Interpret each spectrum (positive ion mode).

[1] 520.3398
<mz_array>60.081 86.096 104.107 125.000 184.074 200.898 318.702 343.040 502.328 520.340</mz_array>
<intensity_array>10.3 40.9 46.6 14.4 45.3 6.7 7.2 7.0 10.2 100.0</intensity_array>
Lipid: LPC 18:2 (C26H50NO7P, [M+H]+). Observed at 18.0 min.
Peak formulas, by exact mass: 520.340 = C26H51NO7P+ (precursor); 184.074 = C5H15NO4P+; 125.000 = C2H6O4P+; 104.107 = C5H14NO+; 86.096 = C5H12N+; 60.081 = C3H10N+

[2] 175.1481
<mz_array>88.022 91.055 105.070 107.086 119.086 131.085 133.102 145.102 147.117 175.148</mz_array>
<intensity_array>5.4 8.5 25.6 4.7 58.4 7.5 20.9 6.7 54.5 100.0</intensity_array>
Composition C13H19+; not identified further. Estimated probability 1.00. Observed at 17.8 min.
Peak formulas, by exact mass: 175.148 = C13H19+ (precursor); 147.117 = C11H15+ loss of C2H4; 145.102 = C11H13+ loss of C2H6; 133.102 = C10H13+ loss of C3H6; 131.085 = C10H11+ loss of C3H8; 119.086 = C9H11+ loss of C4H8; 107.086 = C8H11+ loss of C5H8; 105.070 = C8H9+ loss of C5H10; 91.055 = C7H7+ loss of C6H12
Candidates for C13H20O [M+H-H2O]+, with the chance of each: 2,5,5-trimethyl-1,3,6,7-tetrahydronaphthalen-2-ol, CC1(O)CC=C2C(=CCCC2(C)C)C1 (0.12); CC1=CC2=CC(O)CC(C)(C)C2CC1 (in silico) (0.03); other (0.85)

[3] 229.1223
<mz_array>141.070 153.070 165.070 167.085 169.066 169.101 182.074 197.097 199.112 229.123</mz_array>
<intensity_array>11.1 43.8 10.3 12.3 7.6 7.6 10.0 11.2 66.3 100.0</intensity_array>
Composition C15H17O2+; not identified further. Estimated probability 1.00. Observed at 17.5 min.
Peak formulas, by exact mass: 229.123 = C15H17O2+ (precursor); 199.112 = C14H15O+ loss of CH2O; 197.097 = C14H13O+ loss of CH4O; 182.074 = C13H10O+•; 169.101 = C13H13+ loss of C2H4O2; 167.085 = C13H11+ loss of C2H6O2; 165.070 = C13H9+ loss of C2H8O2; 153.070 = C12H9+ loss of C3H8O2; 141.070 = C11H9+ loss of C4H8O2

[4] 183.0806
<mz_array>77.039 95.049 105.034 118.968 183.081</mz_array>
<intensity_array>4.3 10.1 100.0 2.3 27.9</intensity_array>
Composition C13H11O+; not identified further. Likely class: Benzene and substituted derivatives. Estimated probability 1.00. Observed at 17.6 min.
Peak formulas, by exact mass: 183.081 = C13H11O+ (precursor); 105.034 = C7H5O+ loss of C6H6; 95.049 = C6H7O+ loss of C7H4; 77.039 = C6H5+

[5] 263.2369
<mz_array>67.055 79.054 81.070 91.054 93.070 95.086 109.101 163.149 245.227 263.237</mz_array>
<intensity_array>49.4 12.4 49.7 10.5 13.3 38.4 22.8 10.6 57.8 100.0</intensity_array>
Composition C18H31O+; not identified further. Likely class: Fatty Acyls. Estimated probability 1.00. Observed at 17.8 min.
Peak formulas, by exact mass: 263.237 = C18H31O+ (precursor); 245.227 = C18H29+ loss of H2O; 163.149 = C12H19+; 109.101 = C8H13+; 95.086 = C7H11+; 93.070 = C7H9+; 91.054 = C7H7+; 81.070 = C6H9+; 79.054 = C6H7+; 67.055 = C5H7+

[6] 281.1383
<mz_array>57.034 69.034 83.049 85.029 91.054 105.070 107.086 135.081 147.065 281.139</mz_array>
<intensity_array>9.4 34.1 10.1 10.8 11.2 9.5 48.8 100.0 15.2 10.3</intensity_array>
Composition C15H21O5+; not identified further. Estimated probability 1.00. Observed at 17.5 min.
Peak formulas, by exact mass: 281.139 = C15H21O5+ (precursor); 147.065 = C6H11O4+; 135.081 = C9H11O+; 107.086 = C8H11+; 105.070 = C8H9+; 91.054 = C7H7+; 85.029 = C4H5O2+; 83.049 = C5H7O+; 69.034 = C4H5O+; 57.034 = C3H5O+
Candidates for C15H22O6 [M+H-H2O]+, with the chance of each: Cc1ccc(C2OC(CO)C(O)C(C(O)CO)O2)cc1C (0.27); Cc1ccc(C2OCC(O)C(C(O)C(O)CO)O2)cc1C (0.09); Cc1ccc(C2OCC(O)C(C(O)C(O)CO)O2)c(C)c1 (0.07); other (0.57)

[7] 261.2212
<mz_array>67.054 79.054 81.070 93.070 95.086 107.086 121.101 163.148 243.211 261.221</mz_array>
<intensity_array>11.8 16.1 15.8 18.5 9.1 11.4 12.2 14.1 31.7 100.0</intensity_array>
Composition C18H29O+; not identified further. Estimated probability 1.00. Observed at 17.3 min.
Peak formulas, by exact mass: 261.221 = C18H29O+ (precursor); 243.211 = C18H27+ loss of H2O; 163.148 = C12H19+ loss of C6H10O; 121.101 = C9H13+; 107.086 = C8H11+; 95.086 = C7H11+; 93.070 = C7H9+; 81.070 = C6H9+; 79.054 = C6H7+; 67.054 = C5H7+

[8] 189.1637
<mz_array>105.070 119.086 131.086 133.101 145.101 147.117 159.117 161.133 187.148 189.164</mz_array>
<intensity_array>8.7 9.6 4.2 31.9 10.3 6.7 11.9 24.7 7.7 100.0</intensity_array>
Composition C14H21+; not identified further. Estimated probability 1.00. Observed at 18.0 min.
Peak formulas, by exact mass: 189.164 = C14H21+ (precursor); 161.133 = C12H17+ loss of C2H4; 159.117 = C12H15+ loss of C2H6; 147.117 = C11H15+ loss of C3H6; 145.101 = C11H13+ loss of C3H8; 133.101 = C10H13+ loss of C4H8; 131.086 = C10H11+ loss of C4H10; 119.086 = C9H11+ loss of C5H10; 105.070 = C8H9+ loss of C6H12

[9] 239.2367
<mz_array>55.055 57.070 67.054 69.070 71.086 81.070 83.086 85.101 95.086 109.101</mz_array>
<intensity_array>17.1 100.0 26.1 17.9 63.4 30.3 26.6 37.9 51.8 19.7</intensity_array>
Composition C16H31O+; not identified further. Likely class: Fatty Acyls. Estimated probability 1.00. Observed at 18.1 min.
Peak formulas, by exact mass: 109.101 = C8H13+; 95.086 = C7H11+; 85.101 = C6H13+; 83.086 = C6H11+; 81.070 = C6H9+; 71.086 = C5H11+; 69.070 = C5H9+; 67.054 = C5H7+; 57.070 = C4H9+; 55.055 = C4H7+

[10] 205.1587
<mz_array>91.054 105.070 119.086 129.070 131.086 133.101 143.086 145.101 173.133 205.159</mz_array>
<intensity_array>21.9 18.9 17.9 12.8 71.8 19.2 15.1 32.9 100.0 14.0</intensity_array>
Composition C14H21O+; not identified further. Estimated probability 1.00. Observed at 17.5 min.
Peak formulas, by exact mass: 205.159 = C14H21O+ (precursor); 173.133 = C13H17+ loss of CH4O; 145.101 = C11H13+ loss of C3H8O; 143.086 = C11H11+ loss of C3H10O; 133.101 = C10H13+ loss of C4H8O; 131.086 = C10H11+ loss of C4H10O; 119.086 = C9H11+ loss of C5H10O; 105.070 = C8H9+; 91.054 = C7H7+

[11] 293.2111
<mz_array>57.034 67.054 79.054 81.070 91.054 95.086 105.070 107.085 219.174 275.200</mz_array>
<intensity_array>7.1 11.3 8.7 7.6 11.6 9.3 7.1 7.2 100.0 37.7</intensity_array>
Composition C18H29O3+; not identified further. Estimated probability 1.00. Observed at 18.0 min.
Peak formulas, by exact mass: 275.200 = C18H27O2+ loss of H2O; 219.174 = C15H23O+ loss of C3H6O2; 107.085 = C8H11+; 105.070 = C8H9+; 95.086 = C7H11+; 91.054 = C7H7+; 81.070 = C6H9+; 79.054 = C6H7+; 67.054 = C5H7+; 57.034 = C3H5O+

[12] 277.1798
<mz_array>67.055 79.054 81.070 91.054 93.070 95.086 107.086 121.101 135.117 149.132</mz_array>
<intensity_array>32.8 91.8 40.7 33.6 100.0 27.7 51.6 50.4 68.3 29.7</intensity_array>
Composition C17H25O3+; not identified further. Estimated probability 1.00. Observed at 17.8 min.
Peak formulas, by exact mass: 149.132 = C11H17+; 135.117 = C10H15+; 121.101 = C9H13+; 107.086 = C8H11+; 95.086 = C7H11+; 93.070 = C7H9+; 91.054 = C7H7+; 81.070 = C6H9+; 79.054 = C6H7+; 67.055 = C5H7+

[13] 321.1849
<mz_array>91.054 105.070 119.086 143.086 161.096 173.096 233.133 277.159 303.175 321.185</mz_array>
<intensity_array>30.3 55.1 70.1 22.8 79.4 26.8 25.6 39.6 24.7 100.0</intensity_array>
Composition C22H25O2+; not identified further. Estimated probability 0.98. Observed at 18.1 min.
Peak formulas, by exact mass: 321.185 = C22H25O2+ (precursor); 303.175 = C22H23O+ loss of H2O; 277.159 = C20H21O+ loss of C2H4O; 233.133 = C18H17+ loss of C4H8O2; 173.096 = C12H13O+; 161.096 = C11H13O+; 143.086 = C11H11+; 119.086 = C9H11+; 105.070 = C8H9+; 91.054 = C7H7+

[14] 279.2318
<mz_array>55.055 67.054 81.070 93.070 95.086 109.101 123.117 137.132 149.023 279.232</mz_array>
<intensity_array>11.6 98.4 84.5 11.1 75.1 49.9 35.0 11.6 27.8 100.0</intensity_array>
Composition C18H31O2+; not identified further. Estimated probability 1.00. Observed at 18.0 min.
Peak formulas, by exact mass: 279.232 = C18H31O2+ (precursor); 137.132 = C10H17+; 123.117 = C9H15+; 109.101 = C8H13+; 95.086 = C7H11+; 93.070 = C7H9+; 81.070 = C6H9+; 67.054 = C5H7+; 55.055 = C4H7+

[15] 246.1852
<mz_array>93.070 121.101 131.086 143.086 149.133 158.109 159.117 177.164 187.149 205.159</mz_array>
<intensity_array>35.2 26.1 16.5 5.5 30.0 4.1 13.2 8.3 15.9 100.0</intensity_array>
Composition C16H24NO+; not identified further. Estimated probability 0.93. Observed at 17.2 min.
Peak formulas, by exact mass: 205.159 = C14H21O+ loss of C2H3N; 187.149 = C14H19+ loss of C2H5NO; 177.164 = C13H21+ loss of C3H3NO; 159.117 = C12H15+ loss of C4H9NO; 149.133 = C11H17+ loss of C5H7NO; 143.086 = C11H11+; 131.086 = C10H11+; 121.101 = C9H13+; 93.070 = C7H9+

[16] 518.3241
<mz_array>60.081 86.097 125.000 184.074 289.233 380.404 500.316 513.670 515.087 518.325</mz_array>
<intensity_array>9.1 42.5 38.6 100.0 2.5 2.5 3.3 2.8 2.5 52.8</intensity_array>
[M+H]+ of LPC 18:3, C26H48NO7P (rule-based lipid annotation). Observed at 17.3 min.
Peak formulas, by exact mass: 518.325 = C26H49NO7P+ (precursor); 184.074 = C5H15NO4P+; 125.000 = C2H6O4P+; 86.097 = C5H12N+; 60.081 = C3H10N+

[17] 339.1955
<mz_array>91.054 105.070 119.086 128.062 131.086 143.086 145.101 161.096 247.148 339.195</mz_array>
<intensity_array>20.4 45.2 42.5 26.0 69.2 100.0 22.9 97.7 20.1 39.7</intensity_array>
Composition C22H27O3+; not identified further. Likely class: Benzene and substituted derivatives. Estimated probability 0.99. Observed at 17.3 min.
Peak formulas, by exact mass: 339.195 = C22H27O3+ (precursor); 247.148 = C19H19+ loss of C3H8O3; 161.096 = C11H13O+; 145.101 = C11H13+; 143.086 = C11H11+; 131.086 = C10H11+; 128.062 = C10H8+•; 119.086 = C9H11+; 105.070 = C8H9+; 91.054 = C7H7+

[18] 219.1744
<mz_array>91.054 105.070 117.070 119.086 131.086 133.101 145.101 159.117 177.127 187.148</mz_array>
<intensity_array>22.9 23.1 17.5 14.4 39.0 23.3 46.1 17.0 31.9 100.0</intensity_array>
Composition C15H23O+; not identified further. Estimated probability 1.00. Observed at 17.9 min.
Peak formulas, by exact mass: 187.148 = C14H19+ loss of CH4O; 177.127 = C12H17O+ loss of C3H6; 159.117 = C12H15+ loss of C3H8O; 145.101 = C11H13+ loss of C4H10O; 133.101 = C10H13+ loss of C5H10O; 131.086 = C10H11+ loss of C5H12O; 119.086 = C9H11+; 117.070 = C9H9+; 105.070 = C8H9+; 91.054 = C7H7+

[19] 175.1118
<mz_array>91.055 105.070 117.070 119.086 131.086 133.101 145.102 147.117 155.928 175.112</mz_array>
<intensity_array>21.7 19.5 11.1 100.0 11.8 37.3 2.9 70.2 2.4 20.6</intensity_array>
Composition C12H15O+; not identified further. Estimated probability 1.00. Observed at 17.9 min.
Peak formulas, by exact mass: 175.112 = C12H15O+ (precursor); 147.117 = C11H15+ loss of CO; 133.101 = C10H13+ loss of C2H2O; 131.086 = C10H11+ loss of C2H4O; 119.086 = C9H11+ loss of C3H4O; 117.070 = C9H9+ loss of C3H6O; 105.070 = C8H9+ loss of C4H6O; 91.055 = C7H7+ loss of C5H8O

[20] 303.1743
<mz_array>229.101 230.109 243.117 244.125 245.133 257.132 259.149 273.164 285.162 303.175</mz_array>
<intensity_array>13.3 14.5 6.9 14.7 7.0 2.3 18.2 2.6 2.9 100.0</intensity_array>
Composition C22H23O+; not identified further. Estimated probability 0.98. Observed at 17.2 min.
Peak formulas, by exact mass: 303.175 = C22H23O+ (precursor); 273.164 = C21H21+ loss of CH2O; 259.149 = C20H19+ loss of C2H4O; 257.132 = C20H17+ loss of C2H6O; 245.133 = C19H17+ loss of C3H6O; 244.125 = C19H16+•; 243.117 = C19H15+ loss of C3H8O; 230.109 = C18H14+•; 229.101 = C18H13+ loss of C4H10O

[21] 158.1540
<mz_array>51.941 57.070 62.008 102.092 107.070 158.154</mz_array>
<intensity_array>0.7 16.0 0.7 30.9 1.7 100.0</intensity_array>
C9H20NO+; most likely C9H19NO as [M+H]+. No structure assigned. Estimated probability 0.94. Observed at 17.2 min.
Peak formulas, by exact mass: 158.154 = C9H20NO+ (precursor); 102.092 = C5H12NO+ loss of C4H8; 57.070 = C4H9+
Candidates for C9H19NO [M+H]+, with the chance of each: N,N-dibutylformamide, CCCCN(C=O)CCCC (0.35); N-tert-butyl-2,2-dimethylpropanamide, CC(C)(C)NC(=O)C(C)(C)C (0.08); other (0.57)

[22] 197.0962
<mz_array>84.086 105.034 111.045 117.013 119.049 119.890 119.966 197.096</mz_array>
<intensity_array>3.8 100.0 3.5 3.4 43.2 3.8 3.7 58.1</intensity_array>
C14H13O+; most likely C14H12O as [M+H]+. No structure assigned. Likely class: Benzene and substituted derivatives. Estimated probability 0.98. Observed at 18.0 min.
Peak formulas, by exact mass: 197.096 = C14H13O+ (precursor); 119.049 = C8H7O+ loss of C6H6; 105.034 = C7H5O+ loss of C7H8
Candidates for C14H12O [M+H]+, with the chance of each: 1,2-Diphenylethanone, O=C(Cc1ccccc1)c1ccccc1 (0.46); (2-methylphenyl)-phenylmethanone, Cc1ccccc1C(=O)c1ccccc1 (0.05); (3-methylphenyl)-phenylmethanone, Cc1cccc(C(=O)c2ccccc2)c1 (0.05); 4-Methylbenzophenone, Cc1ccc(C(=O)c2ccccc2)cc1 (0.05); other (0.39)

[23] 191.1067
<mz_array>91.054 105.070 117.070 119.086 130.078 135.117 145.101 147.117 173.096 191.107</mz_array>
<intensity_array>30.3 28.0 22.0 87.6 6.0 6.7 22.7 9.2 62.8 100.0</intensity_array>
Composition C12H15O2+; not identified further. Estimated probability 1.00. Observed at 17.2 min.
Peak formulas, by exact mass: 191.107 = C12H15O2+ (precursor); 173.096 = C12H13O+ loss of H2O; 147.117 = C11H15+ loss of CO2; 145.101 = C11H13+ loss of CH2O2; 135.117 = C10H15+ loss of C2O2; 119.086 = C9H11+ loss of C3H4O2; 117.070 = C9H9+ loss of C3H6O2; 105.070 = C8H9+ loss of C4H6O2; 91.054 = C7H7+

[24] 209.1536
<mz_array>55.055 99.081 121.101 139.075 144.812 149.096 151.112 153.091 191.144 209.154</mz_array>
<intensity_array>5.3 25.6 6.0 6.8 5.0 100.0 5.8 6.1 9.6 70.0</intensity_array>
Composition C13H21O2+; not identified further. Estimated probability 1.00. Observed at 17.3 min.
Peak formulas, by exact mass: 209.154 = C13H21O2+ (precursor); 191.144 = C13H19O+ loss of H2O; 153.091 = C9H13O2+ loss of C4H8; 151.112 = C10H15O+ loss of C3H6O; 149.096 = C10H13O+ loss of C3H8O; 139.075 = C8H11O2+ loss of C5H10; 121.101 = C9H13+ loss of C4H8O2; 99.081 = C6H11O+; 55.055 = C4H7+

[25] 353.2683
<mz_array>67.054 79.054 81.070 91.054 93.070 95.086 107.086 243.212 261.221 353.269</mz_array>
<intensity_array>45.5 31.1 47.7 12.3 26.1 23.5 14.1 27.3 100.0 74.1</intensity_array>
Composition C21H37O4+; not identified further. Likely class: Fatty Acyls. Estimated probability 1.00. Observed at 17.4 min.
Peak formulas, by exact mass: 353.269 = C21H37O4+ (precursor); 261.221 = C18H29O+ loss of C3H8O3; 243.212 = C18H27+; 107.086 = C8H11+; 95.086 = C7H11+; 93.070 = C7H9+; 91.054 = C7H7+; 81.070 = C6H9+; 79.054 = C6H7+; 67.054 = C5H7+

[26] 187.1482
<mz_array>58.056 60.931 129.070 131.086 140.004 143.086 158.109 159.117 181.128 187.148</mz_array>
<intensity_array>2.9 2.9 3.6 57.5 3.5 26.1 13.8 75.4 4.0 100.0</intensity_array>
Composition C14H19+; not identified further. Estimated probability 0.99. Observed at 17.6 min.
Peak formulas, by exact mass: 187.148 = C14H19+ (precursor); 159.117 = C12H15+ loss of C2H4; 158.109 = C12H14+•; 143.086 = C11H11+ loss of C3H8; 131.086 = C10H11+ loss of C4H8; 129.070 = C10H9+ loss of C4H10

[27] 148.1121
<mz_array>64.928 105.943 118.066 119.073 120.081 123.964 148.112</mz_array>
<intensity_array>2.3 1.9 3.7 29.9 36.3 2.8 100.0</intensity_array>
Composition C10H14N+; not identified further. Estimated probability 1.00. Observed at 18.2 min.
Peak formulas, by exact mass: 148.112 = C10H14N+ (precursor); 120.081 = C8H10N+ loss of C2H4; 119.073 = C8H9N+•; 118.066 = C8H8N+ loss of C2H6

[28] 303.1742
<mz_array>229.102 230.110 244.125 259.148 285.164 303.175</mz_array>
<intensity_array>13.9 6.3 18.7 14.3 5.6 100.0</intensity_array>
Composition C22H23O+; not identified further. Estimated probability 0.99. Observed at 18.2 min.
Peak formulas, by exact mass: 303.175 = C22H23O+ (precursor); 285.164 = C22H21+ loss of H2O; 259.148 = C20H19+ loss of C2H4O; 244.125 = C19H16+•; 230.110 = C18H14+•; 229.102 = C18H13+ loss of C4H10O

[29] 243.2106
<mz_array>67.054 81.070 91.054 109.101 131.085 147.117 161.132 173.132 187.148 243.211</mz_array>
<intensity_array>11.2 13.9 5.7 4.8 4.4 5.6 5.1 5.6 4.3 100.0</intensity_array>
Composition C18H27+; not identified further. Estimated probability 1.00. Observed at 18.0 min.
Peak formulas, by exact mass: 243.211 = C18H27+ (precursor); 187.148 = C14H19+ loss of C4H8; 173.132 = C13H17+ loss of C5H10; 161.132 = C12H17+ loss of C6H10; 147.117 = C11H15+ loss of C7H12; 131.085 = C10H11+; 109.101 = C8H13+; 91.054 = C7H7+; 81.070 = C6H9+; 67.054 = C5H7+

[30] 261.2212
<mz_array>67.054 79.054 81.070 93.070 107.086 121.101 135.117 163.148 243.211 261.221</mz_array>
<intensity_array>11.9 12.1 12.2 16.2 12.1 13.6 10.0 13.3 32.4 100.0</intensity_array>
Composition C18H29O+; not identified further. Estimated probability 1.00. Observed at 17.9 min.
Peak formulas, by exact mass: 261.221 = C18H29O+ (precursor); 243.211 = C18H27+ loss of H2O; 163.148 = C12H19+ loss of C6H10O; 135.117 = C10H15+; 121.101 = C9H13+; 107.086 = C8H11+; 93.070 = C7H9+; 81.070 = C6H9+; 79.054 = C6H7+; 67.054 = C5H7+

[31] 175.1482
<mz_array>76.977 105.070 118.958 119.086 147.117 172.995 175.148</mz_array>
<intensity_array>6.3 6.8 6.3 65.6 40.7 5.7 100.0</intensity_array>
Composition C13H19+; not identified further. Estimated probability 1.00. Observed at 17.2 min.
Peak formulas, by exact mass: 175.148 = C13H19+ (precursor); 147.117 = C11H15+ loss of C2H4; 119.086 = C9H11+ loss of C4H8; 105.070 = C8H9+ loss of C5H10

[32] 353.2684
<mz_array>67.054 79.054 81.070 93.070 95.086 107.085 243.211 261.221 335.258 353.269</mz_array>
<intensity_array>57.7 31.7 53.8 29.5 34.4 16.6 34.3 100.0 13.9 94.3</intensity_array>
Composition C21H37O4+; not identified further. Estimated probability 1.00. Observed at 17.9 min.
Peak formulas, by exact mass: 353.269 = C21H37O4+ (precursor); 335.258 = C21H35O3+ loss of H2O; 261.221 = C18H29O+ loss of C3H8O3; 243.211 = C18H27+; 107.085 = C8H11+; 95.086 = C7H11+; 93.070 = C7H9+; 81.070 = C6H9+; 79.054 = C6H7+; 67.054 = C5H7+

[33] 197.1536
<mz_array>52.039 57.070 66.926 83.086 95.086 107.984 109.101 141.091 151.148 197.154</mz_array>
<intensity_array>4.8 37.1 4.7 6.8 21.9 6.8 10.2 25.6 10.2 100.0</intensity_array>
Composition C12H21O2+; not identified further. Estimated probability 1.00. Observed at 18.1 min.
Peak formulas, by exact mass: 197.154 = C12H21O2+ (precursor); 151.148 = C11H19+ loss of CH2O2; 141.091 = C8H13O2+ loss of C4H8; 109.101 = C8H13+ loss of C4H8O2; 95.086 = C7H11+; 83.086 = C6H11+; 57.070 = C4H9+

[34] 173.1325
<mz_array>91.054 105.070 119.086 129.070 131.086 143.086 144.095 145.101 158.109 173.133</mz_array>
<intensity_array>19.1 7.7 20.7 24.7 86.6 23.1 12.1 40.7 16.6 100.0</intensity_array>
Composition C13H17+; not identified further. Estimated probability 1.00. Observed at 17.5 min.
Peak formulas, by exact mass: 173.133 = C13H17+ (precursor); 158.109 = C12H14+•; 145.101 = C11H13+ loss of C2H4; 143.086 = C11H11+ loss of C2H6; 131.086 = C10H11+ loss of C3H6; 129.070 = C10H9+ loss of C3H8; 119.086 = C9H11+ loss of C4H6; 105.070 = C8H9+ loss of C5H8; 91.054 = C7H7+ loss of C6H10

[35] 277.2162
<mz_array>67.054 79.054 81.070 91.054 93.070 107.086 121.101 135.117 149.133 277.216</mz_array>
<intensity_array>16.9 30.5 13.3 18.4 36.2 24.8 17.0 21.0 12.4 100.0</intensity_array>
Composition C18H29O2+; not identified further. Estimated probability 1.00. Observed at 17.8 min.
Peak formulas, by exact mass: 277.216 = C18H29O2+ (precursor); 149.133 = C11H17+; 135.117 = C10H15+; 121.101 = C9H13+; 107.086 = C8H11+; 93.070 = C7H9+; 91.054 = C7H7+; 81.070 = C6H9+; 79.054 = C6H7+; 67.054 = C5H7+

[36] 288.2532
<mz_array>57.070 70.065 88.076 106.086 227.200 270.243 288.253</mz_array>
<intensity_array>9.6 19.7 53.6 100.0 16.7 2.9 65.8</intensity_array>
Neutral formula C16H33NO3 ([M+H]+); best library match Lauryl diethanolamide, SMILES C(CCCCCC)CCCCC(=O)N(CCO)CCO. Branching and double-bond position are not determined by this spectrum. Compound class: Fatty Acyls. Observed at 17.6 min.
Peak formulas, by exact mass: 288.253 = C16H34NO3+ (precursor); 270.243 = C16H32NO2+ loss of H2O; 227.200 = C14H27O2+ loss of C2H7NO; 106.086 = C4H12NO2+; 88.076 = C4H10NO+; 70.065 = C4H8N+; 57.070 = C4H9+

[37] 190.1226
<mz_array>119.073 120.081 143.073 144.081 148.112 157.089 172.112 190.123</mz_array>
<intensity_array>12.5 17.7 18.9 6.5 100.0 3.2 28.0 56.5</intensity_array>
C12H16NO+; most likely C12H15NO as [M+H]+. No structure assigned. Estimated probability 0.91. Observed at 18.2 min.
Peak formulas, by exact mass: 190.123 = C12H16NO+ (precursor); 172.112 = C12H14N+ loss of H2O; 148.112 = C10H14N+ loss of C2H2O; 144.081 = C10H10N+ loss of C2H6O; 143.073 = C10H9N+•; 120.081 = C8H10N+ loss of C4H6O; 119.073 = C8H9N+•

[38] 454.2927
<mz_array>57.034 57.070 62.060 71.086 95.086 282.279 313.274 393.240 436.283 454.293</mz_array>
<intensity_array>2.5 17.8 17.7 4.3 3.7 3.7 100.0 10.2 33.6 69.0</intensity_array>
lysophosphatidylethanolamine; LPE 16:0; C21H44NO7P; [M+H]+. Observed at 18.1 min.
Peak formulas, by exact mass: 454.293 = C21H45NO7P+ (precursor); 436.283 = C21H43NO6P+ loss of H2O; 393.240 = C19H38O6P+ loss of C2H7NO; 313.274 = C19H37O3+; 71.086 = C5H11+; 62.060 = C2H8NO+; 57.070 = C4H9+

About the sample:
Source: Camellia sinensis
MS platform: Thermo Q-Exactive Focus
Study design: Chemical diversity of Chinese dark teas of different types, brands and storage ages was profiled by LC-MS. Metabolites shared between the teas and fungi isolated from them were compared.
Treatment: Fuzhuan brick tea
Material: dark tea leaves
Factory: Hunan Baishaxi Tea Factory Co. Ltd
Time: 1 years storage
Study: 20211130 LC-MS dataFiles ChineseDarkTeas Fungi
